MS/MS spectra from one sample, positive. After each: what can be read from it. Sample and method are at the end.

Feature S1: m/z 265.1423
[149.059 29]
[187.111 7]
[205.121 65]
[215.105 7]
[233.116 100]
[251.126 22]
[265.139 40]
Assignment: Composition C15H21O4+; not identified further. (p = 1.00). Retention time: 7.0 min.
Assigned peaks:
  265.139: precursor
  251.126: C14H19O4+ loss of CH2
  233.116: C14H17O3+ loss of CH4O
  215.105: C14H15O2+ loss of CH6O2
  205.121: C13H17O2+ loss of C2H4O2
  187.111: C13H15O+ loss of C2H6O3
  149.059: C9H9O2+

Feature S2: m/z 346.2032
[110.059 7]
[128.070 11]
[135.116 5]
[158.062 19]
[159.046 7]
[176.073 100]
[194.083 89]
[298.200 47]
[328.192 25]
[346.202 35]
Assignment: Ion formula probably C17H32NO4S+. (p = 0.87). Retention time: 7.2 min.
Assigned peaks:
  346.202: precursor
  328.192: C17H30NO3S+ loss of H2O
  298.200: C16H28NO4+ loss of CH4S
  194.083: C7H16NO3S+
  176.073: C7H14NO2S+
  159.046: C7H11O2S+
  158.062: C7H12NOS+
  135.116: C10H15+
  128.070: C6H10NO2+
  110.059: C6H8NO+

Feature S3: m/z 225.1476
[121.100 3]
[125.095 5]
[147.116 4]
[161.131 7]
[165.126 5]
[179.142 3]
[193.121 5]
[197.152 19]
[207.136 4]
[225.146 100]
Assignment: Composition C13H21O3+; not identified further. (p = 1.00). Retention time: 7.3 min.
Assigned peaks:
  225.146: precursor
  207.136: C13H19O2+ loss of H2O
  197.152: C12H21O2+ loss of CO
  193.121: C12H17O2+ loss of CH4O
  179.142: C12H19O+ loss of CH2O2
  165.126: C11H17O+ loss of C2H4O2
  161.131: C12H17+ loss of CH2O2 + H2O
  147.116: C11H15+ loss of C2H6O3
  125.095: C8H13O+
  121.100: C9H13+

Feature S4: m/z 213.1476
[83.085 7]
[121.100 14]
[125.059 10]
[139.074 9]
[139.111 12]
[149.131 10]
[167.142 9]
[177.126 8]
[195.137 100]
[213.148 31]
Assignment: C12H21O3+; most likely C12H20O3 as [M+H]+. No structure assigned. (p = 0.92). Retention time: 7.5 min.
Assigned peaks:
  213.148: precursor
  195.137: C12H19O2+ loss of H2O
  177.126: C12H17O+ loss of 2 H2O
  167.142: C11H19O+ loss of CH2O2
  149.131: C11H17+ loss of CH2O2 + H2O
  139.111: C9H15O+ loss of C3H6O2
  139.074: C8H11O2+ loss of C4H10O
  125.059: C7H9O2+ loss of C5H12O
  121.100: C9H13+ loss of C3H8O3
  83.085: C6H11+

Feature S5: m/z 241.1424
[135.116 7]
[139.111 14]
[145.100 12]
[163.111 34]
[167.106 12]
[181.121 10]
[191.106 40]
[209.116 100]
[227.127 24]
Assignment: Composition C13H21O4+; not identified further. (p = 1.00). Retention time: 7.6 min.
Assigned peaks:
  227.127: C12H19O4+ loss of CH2
  209.116: C12H17O3+ loss of CH4O
  191.106: C12H15O2+ loss of CH6O2
  181.121: C11H17O2+ loss of C2H4O2
  167.106: C10H15O2+ loss of C3H6O2
  163.111: C11H15O+ loss of C2H6O3
  145.100: C11H13+ loss of C2H8O4
  139.111: C9H15O+
  135.116: C10H15+

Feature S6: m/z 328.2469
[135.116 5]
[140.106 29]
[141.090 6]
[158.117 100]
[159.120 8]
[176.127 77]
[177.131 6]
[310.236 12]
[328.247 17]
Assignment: Level 2: C18H33NO4 | [M+H]+ | CC(C)CC1NC(=O)CCCCCCCC(C)OC(=O)CC1O. Retention time: 7.8 min.
Assigned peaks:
  328.247: precursor
  310.236: C18H32NO3+ loss of H2O
  176.127: C8H18NO3+
  158.117: C8H16NO2+
  140.106: C8H14NO+
  135.116: C10H15+

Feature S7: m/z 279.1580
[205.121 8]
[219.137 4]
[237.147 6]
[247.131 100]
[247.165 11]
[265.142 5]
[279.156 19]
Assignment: C16H23O4+; most likely C16H22O4 as [M+H]+. No structure assigned. Likely class: Prenol lipids. (p = 0.95). Retention time: 8.0 min.
Possible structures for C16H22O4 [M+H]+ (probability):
  COC(=O)C=C(C)C=CC12OC1(C)CC(=O)CC2(C)C (8%)
  COC12CC3(C)C(C)CC(=O)C3(C)C(C)C1=CC(=O)O2 (5%)
  COC12CC3C(=O)CCC(C)C3(C)CC1=C(C)C(=O)O2 (in silico) (4%)
  none of these (83%)
Assigned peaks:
  279.156: precursor
  265.142: C15H21O4+ loss of CH2
  247.131: C15H19O3+ loss of CH4O
  237.147: C14H21O3+ loss of C2H2O
  219.137: C14H19O2+ loss of C2H4O2
  205.121: C13H17O2+ loss of C3H6O2

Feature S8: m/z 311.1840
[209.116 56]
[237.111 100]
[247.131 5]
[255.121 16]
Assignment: Ion formula probably C17H27O5+. (p = 0.83). Retention time: 8.1 min.
Assigned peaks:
  255.121: C13H19O5+ loss of C4H8
  247.131: C15H19O3+ loss of C2H8O2
  237.111: C13H17O4+ loss of C4H10O
  209.116: C12H17O3+

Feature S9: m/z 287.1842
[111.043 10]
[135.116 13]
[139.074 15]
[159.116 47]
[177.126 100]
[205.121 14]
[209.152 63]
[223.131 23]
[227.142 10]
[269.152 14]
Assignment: C15H27O5+; most likely C15H26O5 as [M+H]+. No structure assigned. (p = 0.91). Retention time: 8.1 min.
Assigned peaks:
  223.131: C13H19O3+ loss of C2H8O2
  209.152: C13H21O2+ loss of C2H6O3
  205.121: C13H17O2+ loss of C2H10O3
  177.126: C12H17O+
  159.116: C12H15+
  139.074: C8H11O2+
  135.116: C10H15+
  111.043: C6H7O2+

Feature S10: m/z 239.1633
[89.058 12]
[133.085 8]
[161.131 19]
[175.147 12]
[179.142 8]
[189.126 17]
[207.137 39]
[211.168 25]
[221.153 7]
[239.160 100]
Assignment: Composition C14H23O3+; not identified further. (p = 1.00). Retention time: 8.1 min.
Assigned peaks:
  239.160: precursor
  221.153: C14H21O2+ loss of H2O
  211.168: C13H23O2+ loss of CO
  207.137: C13H19O2+ loss of CH4O
  189.126: C13H17O+ loss of CH6O2
  179.142: C12H19O+ loss of C2H4O2
  175.147: C13H19+ loss of CH2O2 + H2O
  161.131: C12H17+ loss of C2H6O3

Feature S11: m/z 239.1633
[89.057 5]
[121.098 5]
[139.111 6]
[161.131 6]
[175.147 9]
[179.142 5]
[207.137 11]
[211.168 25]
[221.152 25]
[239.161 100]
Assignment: Composition C14H23O3+; not identified further. (p = 1.00). Retention time: 8.3 min.
Assigned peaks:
  239.161: precursor
  221.152: C14H21O2+ loss of H2O
  211.168: C13H23O2+ loss of CO
  207.137: C13H19O2+ loss of CH4O
  179.142: C12H19O+ loss of C2H4O2
  175.147: C13H19+ loss of CH2O2 + H2O
  161.131: C12H17+ loss of C2H6O3
  139.111: C9H15O+

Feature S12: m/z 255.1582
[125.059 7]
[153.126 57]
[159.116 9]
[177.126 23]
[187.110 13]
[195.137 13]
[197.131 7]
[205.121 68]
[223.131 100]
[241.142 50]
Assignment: Composition C14H23O4+; not identified further. (p = 1.00). Retention time: 8.3 min.
Assigned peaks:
  241.142: C13H21O4+ loss of CH2
  223.131: C13H19O3+ loss of CH4O
  205.121: C13H17O2+ loss of CH6O2
  195.137: C12H19O2+ loss of C2H4O2
  187.110: C13H15O+ loss of CH8O3
  177.126: C12H17O+ loss of C2H6O3
  159.116: C12H15+ loss of C2H8O4
  153.126: C10H17O+
  125.059: C7H9O2+

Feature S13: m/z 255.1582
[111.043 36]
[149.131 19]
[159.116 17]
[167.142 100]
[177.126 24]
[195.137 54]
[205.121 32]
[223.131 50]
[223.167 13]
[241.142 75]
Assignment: Composition C14H23O4+; not identified further. (p = 1.00). Retention time: 8.6 min.
Assigned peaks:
  241.142: C13H21O4+ loss of CH2
  223.131: C13H19O3+ loss of CH4O
  205.121: C13H17O2+ loss of CH6O2
  195.137: C12H19O2+ loss of C2H4O2
  177.126: C12H17O+ loss of C2H6O3
  167.142: C11H19O+ loss of C3H4O3
  159.116: C12H15+ loss of C2H8O4
  149.131: C11H17+
  111.043: C6H7O2+

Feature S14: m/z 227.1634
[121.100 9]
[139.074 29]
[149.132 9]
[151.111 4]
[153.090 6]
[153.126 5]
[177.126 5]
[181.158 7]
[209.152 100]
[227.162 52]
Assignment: C13H23O3+; most likely C13H22O3 as [M+H]+. No structure assigned. (p = 0.98). Retention time: 8.6 min.
Assigned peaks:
  227.162: precursor
  209.152: C13H21O2+ loss of H2O
  181.158: C12H21O+ loss of CH2O2
  177.126: C12H17O+ loss of CH6O2
  153.126: C10H17O+ loss of C3H6O2
  153.090: C9H13O2+ loss of C4H10O
  151.111: C10H15O+ loss of C3H8O2
  149.132: C11H17+ loss of C2H6O3
  139.074: C8H11O2+ loss of C5H12O
  121.100: C9H13+

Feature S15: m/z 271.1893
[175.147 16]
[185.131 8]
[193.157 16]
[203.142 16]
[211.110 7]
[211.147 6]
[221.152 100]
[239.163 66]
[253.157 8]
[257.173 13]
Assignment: C15H27O4+; most likely C15H26O4 as [M+H]+. No structure assigned. (p = 0.96). Retention time: 8.7 min.
Assigned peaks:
  257.173: C14H25O4+ loss of CH2
  239.163: C14H23O3+ loss of CH4O
  221.152: C14H21O2+ loss of CH6O2
  203.142: C14H19O+ loss of CH8O3
  193.157: C13H21O+ loss of C2H6O3
  185.131: C14H17+ loss of CH10O4
  175.147: C13H19+ loss of C2H8O4

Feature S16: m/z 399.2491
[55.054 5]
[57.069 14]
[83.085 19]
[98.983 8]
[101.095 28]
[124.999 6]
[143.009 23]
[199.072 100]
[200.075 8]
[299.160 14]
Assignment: Tri(butoxyethyl)phosphate, C18H39O7P, [M+H]+, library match (level 2). SMILES CCCCOCCOP(=O)(OCCOCCCC)OCCOCCCC Stereochemistry is not determined. Retention time: 9.6 min.
Assigned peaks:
  299.160: C12H28O6P+
  199.072: C6H16O5P+
  143.009: C2H8O5P+
  124.999: C2H6O4P+
  101.095: C6H13O+
  98.983: H4O4P+
  83.085: C6H11+
  57.069: C4H9+

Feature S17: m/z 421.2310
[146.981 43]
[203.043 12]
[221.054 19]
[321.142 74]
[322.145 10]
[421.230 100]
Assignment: C18H39NaO7P+; most likely C18H39O7P as [M+Na]+. No structure assigned. Likely class: Organic phosphoric acids and derivatives. (p = 1.00). Retention time: 9.6 min.
Possible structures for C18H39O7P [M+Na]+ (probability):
  Tri(butoxyethyl)phosphate, CCCCOCCOP(=O)(OCCOCCCC)OCCOCCCC (17%)
  none of these (83%)
Assigned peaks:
  421.230: precursor
  321.142: C12H27NaO6P+
  221.054: C6H15NaO5P+
  203.043: C6H13NaO4P+
  146.981: C2H5NaO4P+

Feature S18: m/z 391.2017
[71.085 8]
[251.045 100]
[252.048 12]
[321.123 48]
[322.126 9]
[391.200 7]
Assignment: C22H32O4P+; most likely C22H31O4P as [M+H]+. No structure assigned. Likely class: Organic phosphoric acids and derivatives. (p = 0.99). Retention time: 10.2 min.
Possible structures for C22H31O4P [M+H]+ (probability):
  bis[4-(2-methylbutan-2-yl)phenyl] hydrogen phosphate, CCC(C)(C)c1ccc(OP(=O)(O)Oc2ccc(C(C)(C)CC)cc2)cc1 (21%)
  Isodecyl diphenyl phosphate, CC(C)CCCCCCCOP(=O)(Oc1ccccc1)Oc1ccccc1 (4%)
  none of these (75%)
Assigned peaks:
  391.200: precursor
  321.123: C17H22O4P+ loss of C5H10
  251.045: C12H12O4P+
  71.085: C5H11+

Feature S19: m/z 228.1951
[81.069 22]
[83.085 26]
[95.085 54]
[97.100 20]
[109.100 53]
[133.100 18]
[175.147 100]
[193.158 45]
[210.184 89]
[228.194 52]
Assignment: Composition C13H26NO2+; not identified further. Likely class: Fatty Acyls. (p = 1.00). Retention time: 10.8 min.
Assigned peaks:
  228.194: precursor
  210.184: C13H24NO+ loss of H2O
  193.158: C13H21O+ loss of H2O + NH3
  175.147: C13H19+ loss of 2 H2O + NH3
  133.100: C10H13+ loss of C3H13NO2
  109.100: C8H13+
  97.100: C7H13+
  95.085: C7H11+
  83.085: C6H11+
  81.069: C6H9+

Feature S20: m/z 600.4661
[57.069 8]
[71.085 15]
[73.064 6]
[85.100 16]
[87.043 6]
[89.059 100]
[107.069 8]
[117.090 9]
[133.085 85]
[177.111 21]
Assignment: [M+NH4]+ of Polidocanol (C30H62O10); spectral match. CCCCCCCCCCCCOCCOCCOCCOCCOCCOCCOCCOCCOCCO Branching and double-bond position are not determined by this spectrum. Retention time: 11.1 min.
Assigned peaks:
  177.111: C8H17O4+
  133.085: C6H13O3+
  117.090: C6H13O2+
  107.069: C4H11O3+
  89.059: C4H9O2+
  87.043: C4H7O2+
  85.100: C6H13+
  73.064: C4H9O+
  71.085: C5H11+
  57.069: C4H9+

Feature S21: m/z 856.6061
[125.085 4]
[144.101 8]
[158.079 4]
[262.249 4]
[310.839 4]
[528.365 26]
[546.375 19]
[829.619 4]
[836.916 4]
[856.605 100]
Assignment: Unknown. Retention time: 11.5 min.

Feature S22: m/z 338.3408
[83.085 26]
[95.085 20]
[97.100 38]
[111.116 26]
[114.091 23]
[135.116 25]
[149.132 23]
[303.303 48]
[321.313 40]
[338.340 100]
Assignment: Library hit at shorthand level: FA 22:1 amide | C22H43NO | [M+H]+. Retention time: 11.5 min.
Assigned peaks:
  338.340: precursor
  321.313: C22H41O+ loss of NH3
  303.303: C22H39+ loss of H2O + NH3
  149.132: C11H17+
  135.116: C10H15+
  114.091: C6H12NO+
  111.116: C8H15+
  97.100: C7H13+
  95.085: C7H11+
  83.085: C6H11+

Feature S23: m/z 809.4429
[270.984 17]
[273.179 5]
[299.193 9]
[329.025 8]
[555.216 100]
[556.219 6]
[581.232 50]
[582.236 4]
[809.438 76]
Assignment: No annotation. Retention time: 12.3 min.

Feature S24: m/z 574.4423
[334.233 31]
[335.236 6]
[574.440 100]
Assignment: C33H61NNaO5+; most likely C33H61NO5 as [M+Na]+. No structure assigned. Likely class: Carboxylic acids and derivatives. (p = 0.99). Retention time: 12.5 min.
Possible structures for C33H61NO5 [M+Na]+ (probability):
  CC(C)CCCCCCCC=CCCC(=O)OC(CCCCCCCCCCC(C)C)CC(=O)NCC(=O)O (24%)
  2-[8-[(Z)-pentadec-9-enoyl]oxyhexadecanoylamino]acetic acid, CCCCCC=CCCCCCCCC(=O)OC(CCCCCCCC)CCCCCCC(=O)NCC(=O)O (13%)
  none of these (63%)
Assigned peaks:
  574.440: precursor
  334.233: C18H33NNaO3+

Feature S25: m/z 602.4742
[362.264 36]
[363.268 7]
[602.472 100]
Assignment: C35H65NNaO5+; most likely C35H65NO5 as [M+Na]+. No structure assigned. (p = 0.99). Retention time: 13.5 min.
Possible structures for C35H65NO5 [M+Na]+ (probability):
  COC(=O)CNC(=O)CC(CCCCCCCCCCCC(C)C)OC(=O)CCC=CCCCCCCCC(C)C (13%)
  2-[9-[(Z)-pentadec-9-enoyl]oxyoctadecanoylamino]acetic acid, CCCCCC=CCCCCCCCC(=O)OC(CCCCCCCCC)CCCCCCCC(=O)NCC(=O)O (12%)
  CC(C)CCCCCCCC=CCCC(=O)OC(CCCCCCCCCCCCC(C)C)CC(=O)NCC(=O)O (in silico) (7%)
  none of these (68%)
Assigned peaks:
  602.472: precursor
  362.264: C20H37NNaO3+

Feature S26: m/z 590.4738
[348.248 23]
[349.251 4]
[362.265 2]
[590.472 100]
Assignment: C34H65NNaO5+; most likely C34H65NO5 as [M+Na]+. No structure assigned. Likely class: Carboxylic acids and derivatives. (p = 0.99). Retention time: 13.7 min.
Possible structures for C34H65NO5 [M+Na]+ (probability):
  CC(C)CCCCCCCCCCCC(=O)OC(CCCCCCCCCCCC(C)C)CC(=O)NCC(=O)O (30%)
  NAGly 15:0/17:0, CCCCCCCCCCCCCCC(=O)OC(CCCCCCCC)CCCCCCCC(=O)NCC(=O)O (19%)
  CCCCCCCCCCCCCCC(CC(=O)NCC(=O)O)OC(=O)CCCCCCCCCCCC(C)C (6%)
  none of these (45%)
Assigned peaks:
  590.472: precursor
  362.265: C20H37NNaO3+
  348.248: C19H35NNaO3+

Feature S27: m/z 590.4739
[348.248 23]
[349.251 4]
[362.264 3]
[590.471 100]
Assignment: C34H65NNaO5+; most likely C34H65NO5 as [M+Na]+. No structure assigned. Likely class: Carboxylic acids and derivatives. (p = 0.99). Retention time: 13.7 min.
Possible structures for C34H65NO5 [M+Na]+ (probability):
  CC(C)CCCCCCCCCCCC(=O)OC(CCCCCCCCCCCC(C)C)CC(=O)NCC(=O)O (30%)
  NAGly 15:0/17:0, CCCCCCCCCCCCCCC(=O)OC(CCCCCCCC)CCCCCCCC(=O)NCC(=O)O (19%)
  CCCCCCCCCCCCCCC(CC(=O)NCC(=O)O)OC(=O)CCCCCCCCCCCC(C)C (6%)
  none of these (45%)
Assigned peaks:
  590.471: precursor
  362.264: C20H37NNaO3+
  348.248: C19H35NNaO3+

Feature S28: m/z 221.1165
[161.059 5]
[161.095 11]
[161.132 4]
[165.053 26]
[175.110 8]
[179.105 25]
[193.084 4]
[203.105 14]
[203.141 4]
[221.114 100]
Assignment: Composition C13H17O3+; not identified further. (p = 1.00). Retention time: 14.3 min.
Assigned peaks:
  221.114: precursor
  203.105: C13H15O2+ loss of H2O
  193.084: C11H13O3+ loss of C2H4
  179.105: C11H15O2+ loss of C2H2O
  175.110: C12H15O+ loss of CH2O2
  165.053: C9H9O3+ loss of C4H8
  161.095: C11H13O+ loss of C2H4O2
  161.059: C10H9O2+ loss of C3H8O

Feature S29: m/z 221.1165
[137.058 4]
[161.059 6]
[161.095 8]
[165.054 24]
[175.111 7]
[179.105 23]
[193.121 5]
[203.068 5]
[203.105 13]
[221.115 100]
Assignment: Composition C13H17O3+; not identified further. (p = 1.00). Retention time: 14.4 min.
Assigned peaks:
  221.115: precursor
  203.105: C13H15O2+ loss of H2O
  193.121: C12H17O2+ loss of CO
  179.105: C11H15O2+ loss of C2H2O
  175.111: C12H15O+ loss of CH2O2
  165.054: C9H9O3+ loss of C4H8
  161.095: C11H13O+ loss of C2H4O2
  161.059: C10H9O2+ loss of C3H8O
  137.058: C8H9O2+ loss of C5H8O

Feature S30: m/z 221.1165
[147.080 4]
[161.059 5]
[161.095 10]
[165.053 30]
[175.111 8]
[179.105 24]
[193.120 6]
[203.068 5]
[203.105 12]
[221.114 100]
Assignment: Composition C13H17O3+; not identified further. (p = 1.00). Retention time: 14.4 min.
Assigned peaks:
  221.114: precursor
  203.105: C13H15O2+ loss of H2O
  193.120: C12H17O2+ loss of CO
  179.105: C11H15O2+ loss of C2H2O
  175.111: C12H15O+ loss of CH2O2
  165.053: C9H9O3+ loss of C4H8
  161.095: C11H13O+ loss of C2H4O2
  161.059: C10H9O2+ loss of C3H8O
  147.080: C10H11O+ loss of C3H6O2

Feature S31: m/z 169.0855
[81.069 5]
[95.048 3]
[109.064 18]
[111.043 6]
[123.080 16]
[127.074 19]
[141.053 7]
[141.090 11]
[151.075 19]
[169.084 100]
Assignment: C9H13O3+; most likely C9H12O3 as [M+H]+. No structure assigned. (p = 0.84). Retention time: 14.6 min.
Possible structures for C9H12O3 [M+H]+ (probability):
  3-methyl-2-(3-oxobutyl)-2H-furan-5-one, CC(=O)CCC1OC(=O)C=C1C (11%)
  3,5-dimethyl-5-(2-oxopropyl)furan-2-one, CC(=O)CC1(C)C=C(C)C(=O)O1 (4%)
  8-oxaspiro[4.5]decane-7,9-dione, O=C1CC2(CCCC2)CC(=O)O1 (3%)
  none of these (82%)
Assigned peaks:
  169.084: precursor
  151.075: C9H11O2+ loss of H2O
  141.090: C8H13O2+ loss of CO
  141.053: C7H9O3+ loss of C2H4
  127.074: C7H11O2+ loss of C2H2O
  123.080: C8H11O+ loss of CH2O2
  111.043: C6H7O2+ loss of C3H6O
  109.064: C7H9O+ loss of C2H4O2
  95.048: C6H7O+ loss of C3H6O2
  81.069: C6H9+ loss of C3H4O3

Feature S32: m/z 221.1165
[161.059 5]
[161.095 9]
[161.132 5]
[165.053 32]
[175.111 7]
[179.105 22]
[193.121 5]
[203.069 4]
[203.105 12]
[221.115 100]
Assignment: Composition C13H17O3+; not identified further. (p = 1.00). Retention time: 14.6 min.
Assigned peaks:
  221.115: precursor
  203.105: C13H15O2+ loss of H2O
  193.121: C12H17O2+ loss of CO
  179.105: C11H15O2+ loss of C2H2O
  175.111: C12H15O+ loss of CH2O2
  165.053: C9H9O3+ loss of C4H8
  161.095: C11H13O+ loss of C2H4O2
  161.059: C10H9O2+ loss of C3H8O

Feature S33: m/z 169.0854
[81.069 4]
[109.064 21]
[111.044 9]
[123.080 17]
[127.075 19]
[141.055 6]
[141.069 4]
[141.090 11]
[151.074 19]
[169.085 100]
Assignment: C9H13O3+; most likely C9H12O3 as [M+H]+. No structure assigned. (p = 0.83). Retention time: 14.8 min.
Possible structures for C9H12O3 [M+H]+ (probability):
  3-methyl-2-(3-oxobutyl)-2H-furan-5-one, CC(=O)CCC1OC(=O)C=C1C (11%)
  3,5-dimethyl-5-(2-oxopropyl)furan-2-one, CC(=O)CC1(C)C=C(C)C(=O)O1 (4%)
  8-oxaspiro[4.5]decane-7,9-dione, O=C1CC2(CCCC2)CC(=O)O1 (3%)
  none of these (82%)
Assigned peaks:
  169.085: precursor
  151.074: C9H11O2+ loss of H2O
  141.090: C8H13O2+ loss of CO
  141.055: C7H9O3+ loss of C2H4
  127.075: C7H11O2+ loss of C2H2O
  123.080: C8H11O+ loss of CH2O2
  111.044: C6H7O2+ loss of C3H6O
  109.064: C7H9O+ loss of C2H4O2
  81.069: C6H9+ loss of C3H4O3

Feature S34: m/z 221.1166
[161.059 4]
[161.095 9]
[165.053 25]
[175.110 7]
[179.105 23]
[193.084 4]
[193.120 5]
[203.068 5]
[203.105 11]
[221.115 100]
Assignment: Composition C13H17O3+; not identified further. (p = 1.00). Retention time: 14.8 min.
Assigned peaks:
  221.115: precursor
  203.105: C13H15O2+ loss of H2O
  193.120: C12H17O2+ loss of CO
  193.084: C11H13O3+ loss of C2H4
  179.105: C11H15O2+ loss of C2H2O
  175.110: C12H15O+ loss of CH2O2
  165.053: C9H9O3+ loss of C4H8
  161.095: C11H13O+ loss of C2H4O2
  161.059: C10H9O2+ loss of C3H8O

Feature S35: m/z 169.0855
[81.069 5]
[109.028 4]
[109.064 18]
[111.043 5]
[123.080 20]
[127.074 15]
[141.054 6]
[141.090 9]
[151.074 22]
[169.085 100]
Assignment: C9H13O3+; most likely C9H12O3 as [M+H]+. No structure assigned. (p = 0.83). Retention time: 14.8 min.
Possible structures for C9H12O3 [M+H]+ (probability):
  3-methyl-2-(3-oxobutyl)-2H-furan-5-one, CC(=O)CCC1OC(=O)C=C1C (11%)
  3,5-dimethyl-5-(2-oxopropyl)furan-2-one, CC(=O)CC1(C)C=C(C)C(=O)O1 (4%)
  8-oxaspiro[4.5]decane-7,9-dione, O=C1CC2(CCCC2)CC(=O)O1 (3%)
  none of these (82%)
Assigned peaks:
  169.085: precursor
  151.074: C9H11O2+ loss of H2O
  141.090: C8H13O2+ loss of CO
  141.054: C7H9O3+ loss of C2H4
  127.074: C7H11O2+ loss of C2H2O
  123.080: C8H11O+ loss of CH2O2
  111.043: C6H7O2+ loss of C3H6O
  109.064: C7H9O+ loss of C2H4O2
  109.028: C6H5O2+ loss of C3H8O
  81.069: C6H9+ loss of C3H4O3

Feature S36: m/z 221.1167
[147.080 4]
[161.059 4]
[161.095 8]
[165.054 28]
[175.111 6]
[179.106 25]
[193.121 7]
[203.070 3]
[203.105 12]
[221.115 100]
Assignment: Composition C13H17O3+; not identified further. (p = 1.00). Retention time: 14.9 min.
Assigned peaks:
  221.115: precursor
  203.105: C13H15O2+ loss of H2O
  193.121: C12H17O2+ loss of CO
  179.106: C11H15O2+ loss of C2H2O
  175.111: C12H15O+ loss of CH2O2
  165.054: C9H9O3+ loss of C4H8
  161.095: C11H13O+ loss of C2H4O2
  161.059: C10H9O2+ loss of C3H8O
  147.080: C10H11O+ loss of C3H6O2

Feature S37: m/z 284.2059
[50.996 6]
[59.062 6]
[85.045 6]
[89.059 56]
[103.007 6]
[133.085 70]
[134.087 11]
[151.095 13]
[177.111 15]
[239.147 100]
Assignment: C12H30NO6+; most likely C12H26O6 as [M+NH4]+. No structure assigned. Likely class: Organooxygen compounds. (p = 0.91). Retention time: 14.9 min.
Possible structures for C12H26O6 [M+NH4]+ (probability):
  3,6,9,12,15-Pentaoxaheptadecan-1-ol, CCOCCOCCOCCOCCOCCO (33%)
  none of these (67%)
Assigned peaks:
  239.147: C10H23O6+ loss of C2H7N
  151.095: C6H15O4+
  133.085: C6H13O3+
  89.059: C4H9O2+

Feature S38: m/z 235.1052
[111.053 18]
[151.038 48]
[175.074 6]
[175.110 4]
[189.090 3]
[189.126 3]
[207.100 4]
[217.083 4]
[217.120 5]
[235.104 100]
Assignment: No confident match or formula. Retention time: 15.0 min.

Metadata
Source given for the study: environmental samples
Acquired on: LTQ Orbitrap Elite
Run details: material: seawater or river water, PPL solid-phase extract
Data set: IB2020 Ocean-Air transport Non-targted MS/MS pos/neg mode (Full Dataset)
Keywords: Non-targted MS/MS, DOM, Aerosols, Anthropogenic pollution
